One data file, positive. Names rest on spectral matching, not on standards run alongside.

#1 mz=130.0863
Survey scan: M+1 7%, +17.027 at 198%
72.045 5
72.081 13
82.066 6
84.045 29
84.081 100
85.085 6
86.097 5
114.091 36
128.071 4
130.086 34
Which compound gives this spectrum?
The ion is C6H12NO2+. Estimated probability 1.00. Observed at 14.2 min. CE 30.
Peak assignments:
- m/z 72.045 C3H6NO+
- m/z 72.081 C4H10N+
- m/z 82.066 C5H8N+
- m/z 84.045 C4H6NO+
- m/z 84.081 C5H10N+
- m/z 86.097 C5H12N+
- m/z 130.086 precursor

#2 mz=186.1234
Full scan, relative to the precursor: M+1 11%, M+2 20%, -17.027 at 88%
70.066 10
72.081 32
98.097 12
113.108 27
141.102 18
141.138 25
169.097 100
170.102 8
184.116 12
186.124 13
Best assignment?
The ion is C8H16N3O2+. Estimated probability 0.99. Observed at 13.8 min. CE 30.
Peak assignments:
- m/z 70.066 C4H8N+
- m/z 72.081 C4H10N+
- m/z 98.097 C6H12N+
- m/z 113.108 C6H13N2+
- m/z 141.102 C7H13N2O+
- m/z 169.097 C8H13N2O2+
- m/z 186.124 precursor

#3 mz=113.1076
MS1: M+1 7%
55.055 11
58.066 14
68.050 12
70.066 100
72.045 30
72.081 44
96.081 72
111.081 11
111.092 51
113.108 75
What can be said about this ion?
The ion is C6H13N2+. Estimated probability 0.98. Observed at 13.9 min. CE 30.
Peak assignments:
- m/z 55.055 C4H7+
- m/z 58.066 C3H8N+
- m/z 68.050 C4H6N+
- m/z 70.066 C4H8N+
- m/z 72.081 C4H10N+
- m/z 96.081 C6H10N+
- m/z 113.108 precursor

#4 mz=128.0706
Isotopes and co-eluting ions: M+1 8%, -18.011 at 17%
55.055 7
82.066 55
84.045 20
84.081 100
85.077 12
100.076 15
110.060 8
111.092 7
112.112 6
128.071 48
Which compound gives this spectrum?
The ion is C6H10NO2+. Estimated probability 0.97. Observed at 14.4 min. CE 30.
Peak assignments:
- m/z 55.055 C4H7+
- m/z 82.066 C5H8N+
- m/z 84.045 C4H6NO+
- m/z 84.081 C5H10N+
- m/z 100.076 C5H10NO+
- m/z 110.060 C6H8NO+
- m/z 128.071 precursor

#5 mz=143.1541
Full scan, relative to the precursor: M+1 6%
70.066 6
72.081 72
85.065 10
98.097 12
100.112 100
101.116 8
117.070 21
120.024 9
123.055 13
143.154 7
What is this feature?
The ion is C8H19N2+. Estimated probability 0.99. Observed at 13.8 min. CE 30.
Peak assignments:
- m/z 70.066 C4H8N+
- m/z 72.081 C4H10N+
- m/z 98.097 C6H12N+
- m/z 100.112 C6H14N+
- m/z 143.154 precursor

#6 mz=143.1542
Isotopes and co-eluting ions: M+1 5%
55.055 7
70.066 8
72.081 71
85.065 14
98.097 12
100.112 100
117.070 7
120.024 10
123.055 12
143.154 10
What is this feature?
The ion is C8H19N2+. Estimated probability 0.99. Observed at 14.2 min. CE 30.
Peak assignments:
- m/z 55.055 C4H7+
- m/z 70.066 C4H8N+
- m/z 72.081 C4H10N+
- m/z 98.097 C6H12N+
- m/z 100.112 C6H14N+
- m/z 143.154 precursor

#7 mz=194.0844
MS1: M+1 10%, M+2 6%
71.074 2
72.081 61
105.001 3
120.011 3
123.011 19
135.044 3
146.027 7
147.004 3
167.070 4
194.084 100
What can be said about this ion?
The ion is C7H16NO3S+. Estimated probability 0.95. Observed at 13.9 min. CE 30.
Peak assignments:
- m/z 72.081 C4H10N+
- m/z 105.001 C3H5O2S+
- m/z 120.011 C3H6NO2S+
- m/z 123.011 C3H7O3S+
- m/z 146.027 C5H8NO2S+
- m/z 194.084 precursor
Possible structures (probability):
- C=C[N+](C)(C)CCCS(=O)(=O)O as [M]+ (in silico) (0.15)
- 3-[2-hydroxypropyl(methyl)amino]propane-1-sulfonic acid, CC(O)CN(C)CCCS(=O)(=O)O as [M+H-H2O]+ (0.08)
- C[N+](C)(CCO)CCCS(=O)(=O)[O-] as [M+H-H2O]+ (0.06)
- none of these (0.71)

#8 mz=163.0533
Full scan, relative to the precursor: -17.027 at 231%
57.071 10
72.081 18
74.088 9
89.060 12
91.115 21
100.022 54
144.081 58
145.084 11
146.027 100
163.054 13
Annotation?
The ion is C5H11N2O2S+. Estimated probability 1.00. Observed at 14.3 min. CE 30.
Peak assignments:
- m/z 57.071 C4H9+
- m/z 72.081 C4H10N+
- m/z 89.060 C4H9O2+
- m/z 100.022 C4H6NS+
- m/z 146.027 C5H8NO2S+
- m/z 163.054 precursor
Possible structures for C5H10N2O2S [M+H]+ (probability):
- 2-amino-3-(2-iminoethylsulfanyl)propanoic acid, N=CCSCC(N)C(=O)O (0.18)
- NCC1NC(C(=O)O)CS1 (in silico) (0.12)
- none of these (0.70)

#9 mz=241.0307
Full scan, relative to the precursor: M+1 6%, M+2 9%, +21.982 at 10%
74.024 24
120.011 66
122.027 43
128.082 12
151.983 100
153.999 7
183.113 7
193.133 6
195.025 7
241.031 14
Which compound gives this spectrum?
Cystine, C6H12N2O4S2, [M+H]+, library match (level 2). SMILES NC(CSSCC(N)C(=O)O)C(=O)O. Observed at 14.0 min. CE 30.
Peak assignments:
- m/z 74.024 C2H4NO2+
- m/z 120.011 C3H6NO2S+
- m/z 122.027 C3H8NO2S+
- m/z 151.983 C3H6NO2S2+
- m/z 153.999 C3H8NO2S2+
- m/z 195.025 C5H11N2O2S2+
- m/z 241.031 precursor

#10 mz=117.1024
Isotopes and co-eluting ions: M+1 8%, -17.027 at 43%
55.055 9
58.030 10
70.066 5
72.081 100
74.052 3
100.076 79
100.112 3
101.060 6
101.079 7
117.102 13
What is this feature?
The ion is C5H13N2O+. Estimated probability 1.00. Observed at 14.1 min. CE 30.
Peak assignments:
- m/z 55.055 C4H7+
- m/z 58.030 C2H4NO+
- m/z 70.066 C4H8N+
- m/z 72.081 C4H10N+
- m/z 100.076 C5H10NO+
- m/z 117.102 precursor
Possible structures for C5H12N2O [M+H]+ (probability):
- N-(4-aminobutyl)formamide, NCCCCNC=O (in silico) (0.13)
- none of these (0.87)

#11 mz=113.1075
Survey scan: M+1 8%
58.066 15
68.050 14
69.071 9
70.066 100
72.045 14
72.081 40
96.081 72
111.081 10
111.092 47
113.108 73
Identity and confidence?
The ion is C6H13N2+. Estimated probability 0.98. Observed at 14.1 min. CE 30.
Peak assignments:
- m/z 58.066 C3H8N+
- m/z 68.050 C4H6N+
- m/z 69.071 C5H9+
- m/z 70.066 C4H8N+
- m/z 72.081 C4H10N+
- m/z 96.081 C6H10N+
- m/z 113.108 precursor

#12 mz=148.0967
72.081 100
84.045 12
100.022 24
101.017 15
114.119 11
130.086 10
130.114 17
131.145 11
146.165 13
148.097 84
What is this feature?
The ion is C6H14NO3+. Estimated probability 0.99. Observed at 13.9 min. CE 30.
Peak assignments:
- m/z 72.081 C4H10N+
- m/z 84.045 C4H6NO+
- m/z 130.086 C6H12NO2+
- m/z 148.097 precursor

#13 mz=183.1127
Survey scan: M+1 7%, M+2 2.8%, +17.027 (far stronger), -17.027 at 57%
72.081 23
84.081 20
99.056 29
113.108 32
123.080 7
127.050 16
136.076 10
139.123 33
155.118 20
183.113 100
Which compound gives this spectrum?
The ion is C9H15N2O2+. Estimated probability 0.92. Observed at 14.1 min. CE 30.
Peak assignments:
- m/z 72.081 C4H10N+
- m/z 84.081 C5H10N+
- m/z 99.056 C4H7N2O+
- m/z 113.108 C6H13N2+
- m/z 123.080 C8H11O+
- m/z 127.050 C5H7N2O2+
- m/z 136.076 C8H10NO+
- m/z 139.123 C8H15N2+
- m/z 155.118 C8H15N2O+
- m/z 183.113 precursor

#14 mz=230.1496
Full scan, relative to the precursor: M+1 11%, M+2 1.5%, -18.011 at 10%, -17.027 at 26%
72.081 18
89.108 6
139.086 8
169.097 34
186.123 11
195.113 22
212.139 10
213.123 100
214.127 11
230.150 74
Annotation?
Ion C10H20N3O3+, likely [M+H]+ of C10H19N3O3; structure open. Estimated probability 0.88. Observed at 14.2 min. CE 30.
Peak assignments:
- m/z 72.081 C4H10N+
- m/z 89.108 C4H13N2+
- m/z 139.086 C7H11N2O+
- m/z 169.097 C8H13N2O2+
- m/z 186.123 C8H16N3O2+
- m/z 195.113 C10H15N2O2+
- m/z 212.139 C10H18N3O2+
- m/z 213.123 C10H17N2O3+
- m/z 230.150 precursor
Possible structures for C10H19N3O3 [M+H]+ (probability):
- CC(O)C1NC(=O)C(CCCCN)NC1=O (in silico) (0.15)
- none of these (0.85)

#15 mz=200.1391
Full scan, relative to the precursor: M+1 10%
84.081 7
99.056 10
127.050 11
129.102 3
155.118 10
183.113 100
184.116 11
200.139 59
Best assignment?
The ion is C9H18N3O2+. Estimated probability 1.00. Observed at 14.2 min. CE 30.
Peak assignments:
- m/z 84.081 C5H10N+
- m/z 99.056 C4H7N2O+
- m/z 127.050 C5H7N2O2+
- m/z 155.118 C8H15N2O+
- m/z 183.113 C9H15N2O2+
- m/z 200.139 precursor
Possible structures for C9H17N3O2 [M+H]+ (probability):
- 3-(4-aminobutyl)-6-methylpiperazine-2,5-dione, CC1NC(=O)C(CCCCN)NC1=O (0.42)
- none of these (0.58)

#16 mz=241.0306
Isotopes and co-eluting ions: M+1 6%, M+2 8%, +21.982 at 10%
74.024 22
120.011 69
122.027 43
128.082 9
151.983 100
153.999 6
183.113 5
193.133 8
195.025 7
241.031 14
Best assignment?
[M+H]+ of Cystine (C6H12N2O4S2); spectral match. NC(CSSCC(N)C(=O)O)C(=O)O. Observed at 14.2 min. CE 30.
Peak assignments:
- m/z 74.024 C2H4NO2+
- m/z 120.011 C3H6NO2S+
- m/z 122.027 C3H8NO2S+
- m/z 151.983 C3H6NO2S2+
- m/z 153.999 C3H8NO2S2+
- m/z 195.025 C5H11N2O2S2+
- m/z 241.031 precursor

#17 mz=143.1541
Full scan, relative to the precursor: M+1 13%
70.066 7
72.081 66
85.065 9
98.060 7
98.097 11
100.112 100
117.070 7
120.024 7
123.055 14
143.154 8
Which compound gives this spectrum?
The ion is C8H19N2+. Estimated probability 0.99. Observed at 14.0 min. CE 30.
Peak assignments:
- m/z 70.066 C4H8N+
- m/z 72.081 C4H10N+
- m/z 98.097 C6H12N+
- m/z 100.112 C6H14N+
- m/z 143.154 precursor

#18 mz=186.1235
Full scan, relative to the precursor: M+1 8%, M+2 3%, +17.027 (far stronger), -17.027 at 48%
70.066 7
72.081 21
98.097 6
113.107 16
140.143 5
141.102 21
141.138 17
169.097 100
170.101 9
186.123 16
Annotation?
The ion is C8H16N3O2+. Estimated probability 0.99. Observed at 14.2 min. CE 30.
Peak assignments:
- m/z 70.066 C4H8N+
- m/z 72.081 C4H10N+
- m/z 98.097 C6H12N+
- m/z 113.107 C6H13N2+
- m/z 141.102 C7H13N2O+
- m/z 169.097 C8H13N2O2+
- m/z 186.123 precursor

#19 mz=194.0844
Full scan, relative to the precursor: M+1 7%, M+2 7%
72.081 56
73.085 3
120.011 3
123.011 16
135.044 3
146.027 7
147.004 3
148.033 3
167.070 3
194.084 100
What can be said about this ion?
The ion is C7H16NO3S+. Likely class: Organic sulfonic acids and derivatives. Estimated probability 0.95. Observed at 14.1 min. CE 30.
Peak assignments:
- m/z 72.081 C4H10N+
- m/z 120.011 C3H6NO2S+
- m/z 123.011 C3H7O3S+
- m/z 146.027 C5H8NO2S+
- m/z 194.084 precursor
Possible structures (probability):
- C=C[N+](C)(C)CCCS(=O)(=O)O as [M]+ (in silico) (0.15)
- 3-[2-hydroxypropyl(methyl)amino]propane-1-sulfonic acid, CC(O)CN(C)CCCS(=O)(=O)O as [M+H-H2O]+ (0.08)
- C[N+](C)(CCO)CCCS(=O)(=O)[O-] as [M+H-H2O]+ (0.06)
- none of these (0.71)

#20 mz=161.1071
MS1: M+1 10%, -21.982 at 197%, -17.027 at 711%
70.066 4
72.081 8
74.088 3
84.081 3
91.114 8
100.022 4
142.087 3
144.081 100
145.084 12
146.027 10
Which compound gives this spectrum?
Ion C10H13N2+, likely [M+H]+ of C10H12N2; structure open. Likely class: Indoles and derivatives. Estimated probability 0.98. Observed at 13.8 min. CE 30.
Peak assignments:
- m/z 72.081 C4H10N+
- m/z 144.081 C10H10N+
Possible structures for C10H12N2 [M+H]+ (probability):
- Tryptamine, NCCc1c[nH]c2ccccc12 (0.45)
- none of these (0.55)

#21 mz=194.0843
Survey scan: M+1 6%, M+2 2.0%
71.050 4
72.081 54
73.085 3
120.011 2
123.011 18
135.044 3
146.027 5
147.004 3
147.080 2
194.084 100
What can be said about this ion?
The ion is C7H16NO3S+. Likely class: Organic sulfonic acids and derivatives. Estimated probability 0.95. Observed at 14.3 min. CE 30.
Peak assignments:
- m/z 71.050 C4H7O+
- m/z 72.081 C4H10N+
- m/z 120.011 C3H6NO2S+
- m/z 123.011 C3H7O3S+
- m/z 146.027 C5H8NO2S+
- m/z 194.084 precursor
Possible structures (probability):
- C=C[N+](C)(C)CCCS(=O)(=O)O as [M]+ (in silico) (0.15)
- 3-[2-hydroxypropyl(methyl)amino]propane-1-sulfonic acid, CC(O)CN(C)CCCS(=O)(=O)O as [M+H-H2O]+ (0.08)
- C[N+](C)(CCO)CCCS(=O)(=O)[O-] as [M+H-H2O]+ (0.06)
- none of these (0.71)

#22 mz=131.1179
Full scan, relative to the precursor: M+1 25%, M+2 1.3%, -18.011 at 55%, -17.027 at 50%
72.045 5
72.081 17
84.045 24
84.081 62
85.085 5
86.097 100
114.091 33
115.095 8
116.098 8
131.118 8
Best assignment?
No confident match or formula. Observed at 14.2 min. CE 30.

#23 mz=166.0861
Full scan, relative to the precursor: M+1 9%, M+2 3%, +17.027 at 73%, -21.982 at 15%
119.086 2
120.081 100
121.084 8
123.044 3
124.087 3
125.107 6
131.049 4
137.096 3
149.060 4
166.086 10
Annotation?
[M+H]+ of C9H11NO2. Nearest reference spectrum Phenylalanine, NC(Cc1ccccc1)C(=O)O; the fit is partial, so an isomer is as likely. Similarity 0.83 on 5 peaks. Observed at 14.2 min. CE 30.
Peak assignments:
- m/z 120.081 C8H10N+
- m/z 131.049 C9H7O+
- m/z 149.060 C9H9O2+
- m/z 166.086 precursor

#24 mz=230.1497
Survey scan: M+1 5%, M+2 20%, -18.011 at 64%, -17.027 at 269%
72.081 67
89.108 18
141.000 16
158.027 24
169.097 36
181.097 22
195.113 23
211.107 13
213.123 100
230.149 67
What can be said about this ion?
The ion is C10H20N3O3+. Estimated probability 0.98. Observed at 14.0 min. CE 30.
Peak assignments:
- m/z 72.081 C4H10N+
- m/z 89.108 C4H13N2+
- m/z 169.097 C8H13N2O2+
- m/z 181.097 C9H13N2O2+
- m/z 195.113 C10H15N2O2+
- m/z 213.123 C10H17N2O3+
- m/z 230.149 precursor

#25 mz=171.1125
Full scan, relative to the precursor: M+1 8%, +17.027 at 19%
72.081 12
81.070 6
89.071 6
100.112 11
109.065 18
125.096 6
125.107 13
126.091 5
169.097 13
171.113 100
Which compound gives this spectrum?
The ion is C8H15N2O2+. Estimated probability 0.99. Observed at 14.0 min. CE 30.
Peak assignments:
- m/z 72.081 C4H10N+
- m/z 81.070 C6H9+
- m/z 89.071 C3H9N2O+
- m/z 100.112 C6H14N+
- m/z 109.065 C7H9O+
- m/z 125.107 C7H13N2+
- m/z 126.091 C7H12NO+
- m/z 171.113 precursor

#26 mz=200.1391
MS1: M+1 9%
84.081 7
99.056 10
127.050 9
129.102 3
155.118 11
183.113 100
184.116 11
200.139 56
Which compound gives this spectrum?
The ion is C9H18N3O2+. Estimated probability 1.00. Observed at 14.0 min. CE 30.
Peak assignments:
- m/z 84.081 C5H10N+
- m/z 99.056 C4H7N2O+
- m/z 127.050 C5H7N2O2+
- m/z 155.118 C8H15N2O+
- m/z 183.113 C9H15N2O2+
- m/z 200.139 precursor

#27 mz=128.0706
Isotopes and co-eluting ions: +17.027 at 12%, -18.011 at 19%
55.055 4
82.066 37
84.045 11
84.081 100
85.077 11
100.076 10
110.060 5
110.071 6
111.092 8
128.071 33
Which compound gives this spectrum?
The ion is C6H10NO2+. Estimated probability 0.97. Observed at 14.2 min. CE 30.
Peak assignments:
- m/z 55.055 C4H7+
- m/z 82.066 C5H8N+
- m/z 84.045 C4H6NO+
- m/z 84.081 C5H10N+
- m/z 100.076 C5H10NO+
- m/z 110.060 C6H8NO+
- m/z 128.071 precursor

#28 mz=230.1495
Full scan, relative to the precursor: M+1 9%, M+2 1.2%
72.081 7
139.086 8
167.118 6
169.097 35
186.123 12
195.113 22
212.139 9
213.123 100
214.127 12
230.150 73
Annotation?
Ion C10H20N3O3+, likely [M+H]+ of C10H19N3O3; structure open. Estimated probability 0.89. Observed at 14.4 min. CE 30.
Peak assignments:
- m/z 72.081 C4H10N+
- m/z 139.086 C7H11N2O+
- m/z 167.118 C9H15N2O+
- m/z 169.097 C8H13N2O2+
- m/z 186.123 C8H16N3O2+
- m/z 195.113 C10H15N2O2+
- m/z 212.139 C10H18N3O2+
- m/z 213.123 C10H17N2O3+
- m/z 230.150 precursor
Possible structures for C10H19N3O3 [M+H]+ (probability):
- CC(O)C1NC(=O)C(CCCCN)NC1=O (in silico) (0.15)
- none of these (0.85)

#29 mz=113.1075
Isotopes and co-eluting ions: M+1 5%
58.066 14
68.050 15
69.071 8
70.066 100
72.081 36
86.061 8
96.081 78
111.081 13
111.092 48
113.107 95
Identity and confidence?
The ion is C6H13N2+. Estimated probability 0.98. Observed at 14.2 min. CE 30.
Peak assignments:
- m/z 58.066 C3H8N+
- m/z 68.050 C4H6N+
- m/z 69.071 C5H9+
- m/z 70.066 C4H8N+
- m/z 72.081 C4H10N+
- m/z 96.081 C6H10N+
- m/z 113.107 precursor

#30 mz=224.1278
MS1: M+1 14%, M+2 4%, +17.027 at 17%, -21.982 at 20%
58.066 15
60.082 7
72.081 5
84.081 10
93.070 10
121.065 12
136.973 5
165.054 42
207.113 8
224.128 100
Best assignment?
The ion is C12H18NO3+. Estimated probability 0.99. Observed at 13.8 min. CE 30.
Peak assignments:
- m/z 58.066 C3H8N+
- m/z 60.082 C3H10N+
- m/z 72.081 C4H10N+
- m/z 84.081 C5H10N+
- m/z 93.070 C7H9+
- m/z 121.065 C8H9O+
- m/z 165.054 C9H9O3+
- m/z 224.128 precursor

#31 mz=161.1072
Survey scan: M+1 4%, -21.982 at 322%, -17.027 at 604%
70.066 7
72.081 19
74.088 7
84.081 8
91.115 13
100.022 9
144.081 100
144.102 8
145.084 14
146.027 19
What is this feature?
Ion C10H13N2+, likely [M+H]+ of C10H12N2; structure open. Likely class: Indoles and derivatives. Estimated probability 0.96. Observed at 14.0 min. CE 30.
Peak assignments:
- m/z 70.066 C4H8N+
- m/z 72.081 C4H10N+
- m/z 84.081 C5H10N+
- m/z 144.081 C10H10N+
Possible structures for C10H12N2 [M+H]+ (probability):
- Tryptamine, NCCc1c[nH]c2ccccc12 (0.44)
- none of these (0.56)

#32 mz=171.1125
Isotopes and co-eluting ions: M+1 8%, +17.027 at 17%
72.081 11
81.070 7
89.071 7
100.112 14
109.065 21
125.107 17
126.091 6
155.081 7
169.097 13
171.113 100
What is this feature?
Ion C8H15N2O2+, likely [M+H]+ of C8H14N2O2; structure open. Estimated probability 0.85. Observed at 14.2 min. CE 30.
Peak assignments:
- m/z 72.081 C4H10N+
- m/z 81.070 C6H9+
- m/z 89.071 C3H9N2O+
- m/z 100.112 C6H14N+
- m/z 109.065 C7H9O+
- m/z 125.107 C7H13N2+
- m/z 126.091 C7H12NO+
- m/z 155.081 C7H11N2O2+
- m/z 171.113 precursor
Possible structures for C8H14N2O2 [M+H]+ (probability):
- 2-methyl-5-propan-2-yl-2,5-dihydropyrazine-3,6-diol, CC1N=C(O)C(C(C)C)N=C1O (0.16)
- 1,5-diazecane-2,6-dione, O=C1CCCCNC(=O)CCN1 (0.03)
- none of these (0.81)

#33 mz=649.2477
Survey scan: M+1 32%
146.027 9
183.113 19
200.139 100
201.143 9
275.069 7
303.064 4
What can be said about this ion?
Unassigned. Observed at 13.8 min. CE 30.

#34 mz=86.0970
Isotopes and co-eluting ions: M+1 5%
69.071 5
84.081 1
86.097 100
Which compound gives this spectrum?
The ion is C5H12N+. Estimated probability 0.91. Observed at 13.9 min. CE 30.
Peak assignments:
- m/z 69.071 C5H9+
- m/z 86.097 precursor

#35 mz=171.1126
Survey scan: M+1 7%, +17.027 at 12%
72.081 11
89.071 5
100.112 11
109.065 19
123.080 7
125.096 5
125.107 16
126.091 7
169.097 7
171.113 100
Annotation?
Ion C8H15N2O2+, likely [M+H]+ of C8H14N2O2; structure open. Estimated probability 0.86. Observed at 13.8 min. CE 30.
Peak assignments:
- m/z 72.081 C4H10N+
- m/z 89.071 C3H9N2O+
- m/z 100.112 C6H14N+
- m/z 109.065 C7H9O+
- m/z 125.107 C7H13N2+
- m/z 126.091 C7H12NO+
- m/z 171.113 precursor
Possible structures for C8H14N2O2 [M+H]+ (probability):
- 2-methyl-5-propan-2-yl-2,5-dihydropyrazine-3,6-diol, CC1N=C(O)C(C(C)C)N=C1O (0.16)
- 1,5-diazecane-2,6-dione, O=C1CCCCNC(=O)CCN1 (0.03)
- none of these (0.81)

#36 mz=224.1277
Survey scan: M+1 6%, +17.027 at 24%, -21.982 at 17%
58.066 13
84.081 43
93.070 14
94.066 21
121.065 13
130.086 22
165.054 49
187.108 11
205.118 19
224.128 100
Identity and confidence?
The ion is C12H18NO3+. Estimated probability 0.99. Observed at 14.2 min. CE 30.
Peak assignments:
- m/z 58.066 C3H8N+
- m/z 84.081 C5H10N+
- m/z 93.070 C7H9+
- m/z 94.066 C6H8N+
- m/z 121.065 C8H9O+
- m/z 130.086 C6H12NO2+
- m/z 165.054 C9H9O3+
- m/z 224.128 precursor

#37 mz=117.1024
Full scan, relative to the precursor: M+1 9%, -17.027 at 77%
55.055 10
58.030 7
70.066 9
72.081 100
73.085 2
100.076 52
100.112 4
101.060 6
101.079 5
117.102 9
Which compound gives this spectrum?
The ion is C5H13N2O+. Estimated probability 1.00. Observed at 14.3 min. CE 30.
Peak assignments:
- m/z 55.055 C4H7+
- m/z 58.030 C2H4NO+
- m/z 70.066 C4H8N+
- m/z 72.081 C4H10N+
- m/z 100.076 C5H10NO+
- m/z 117.102 precursor
Possible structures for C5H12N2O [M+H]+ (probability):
- N-(4-aminobutyl)formamide, NCCCCNC=O (in silico) (0.13)
- none of these (0.87)

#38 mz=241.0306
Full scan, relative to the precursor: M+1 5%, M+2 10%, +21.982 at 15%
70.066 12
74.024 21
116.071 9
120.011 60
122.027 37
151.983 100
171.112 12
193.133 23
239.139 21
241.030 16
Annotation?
[M+H]+ of C6H12N2O4S2. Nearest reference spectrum Cystine, NC(CSSCC(N)C(=O)O)C(=O)O; the fit is partial, so an isomer is as likely. Observed at 14.4 min. CE 30.
Peak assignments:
- m/z 74.024 C2H4NO2+
- m/z 120.011 C3H6NO2S+
- m/z 122.027 C3H8NO2S+
- m/z 151.983 C3H6NO2S2+
- m/z 241.030 precursor

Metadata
Organism: Mus musculus gut microbiota
MS platform: Thermo Q Exactive Orbitrap
Sample: method: HILIC positive mode; material: culture medium of fecal microbiota; dose: 4 g/L; treatment: 13C-inulin; time: 24 h; matrix: Media
Data set: Analysis of metabolites in gut microbioal culture media and microbial cells
